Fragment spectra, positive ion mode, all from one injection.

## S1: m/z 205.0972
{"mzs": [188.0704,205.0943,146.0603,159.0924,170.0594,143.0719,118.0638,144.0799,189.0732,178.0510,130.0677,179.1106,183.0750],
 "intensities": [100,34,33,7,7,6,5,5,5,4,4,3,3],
 "annotation": ["C11H10NO2+ (NH3 lost)","","C9H8NO+ (C2H5NO lost)","","C11H8NO+ (H2O + NH3 lost)","","","C10H10N+ (CH3NO2 lost)","","","","",""]}
Best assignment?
Neutral formula C11H12N2O2 ([M+H]+); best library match Tryptophan, SMILES NC(Cc1c[nH]c2ccccc12)C(=O)O. Could also be O=C(O)CNCc1c[nH]c2ccccc12. Compound class: Organoheterocyclic compounds > Indoles and derivatives. tR 0.7 min.

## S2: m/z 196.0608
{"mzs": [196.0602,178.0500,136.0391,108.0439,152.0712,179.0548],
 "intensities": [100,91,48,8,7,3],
 "annotation": ["C9H10NO4+ (precursor)","C9H8NO3+ (H2O lost)","C7H6NO2+ (C2H4O2 lost)","C6H6NO+ (C3H4O3 lost)","C8H10NO2+ (CO2 lost)",""]}
Best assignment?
C9H10NO4+; most likely C9H9NO4 as [M+H]+. No structure assigned. tR 0.8 min.

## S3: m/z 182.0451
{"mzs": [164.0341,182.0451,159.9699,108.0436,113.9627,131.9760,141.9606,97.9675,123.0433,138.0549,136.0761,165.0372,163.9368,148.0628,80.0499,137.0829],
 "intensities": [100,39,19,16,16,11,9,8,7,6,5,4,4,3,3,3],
 "annotation": ["C8H6NO3+ (H2O lost)","C8H8NO4+ (precursor)","","C6H6NO+ (C2H2O3 lost)","","","","","C7H7O2+ (CHNO2 lost)","C7H8NO2+ (CO2 lost)","","","","","",""]}
Identity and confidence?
C8H8NO4+; most likely C8H7NO4 as [M+H]+. No structure assigned. tR 0.8 min.

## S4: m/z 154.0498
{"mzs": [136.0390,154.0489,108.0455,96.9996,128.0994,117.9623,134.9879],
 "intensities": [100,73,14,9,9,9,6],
 "annotation": ["C7H6NO2+ (H2O lost)","C7H8NO3+ (precursor)","","","","",""]}
Best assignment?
C7H8NO3+; most likely C7H7NO3 as [M+H]+. No structure assigned. tR 0.9 min.
Ranked candidates for C7H7NO3 [M+H]+: 0.30 5-Aminosalicylic acid, Nc1ccc(O)c(C(=O)O)c1; 0.06 4-aminosalicylic acid, Nc1ccc(C(=O)O)c(O)c1; 0.06 3-Hydroxyanthranilic acid, Nc1c(O)cccc1C(=O)O; 0.58 not listed

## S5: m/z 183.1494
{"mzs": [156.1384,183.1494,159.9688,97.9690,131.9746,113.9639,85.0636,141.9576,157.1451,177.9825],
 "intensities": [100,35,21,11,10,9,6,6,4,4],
 "annotation": ["C9H18NO+ (HCN lost)","C10H19N2O+ (precursor)","","","","","","","",""]}
Annotation?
C10H19N2O+; most likely C10H18N2O as [M+H]+. No structure assigned. tR 1.7 min.

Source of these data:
Organism: Homo sapiens
MS platform: maXis
Study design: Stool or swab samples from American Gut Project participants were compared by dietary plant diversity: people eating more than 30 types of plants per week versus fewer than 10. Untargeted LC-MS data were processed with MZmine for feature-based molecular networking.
Sample metadata: method: maXis QTOF LC-MS
Title: American Gut Project - Subset of High vs Low Plant Eaters - MZmine Processing for FBMN
Repository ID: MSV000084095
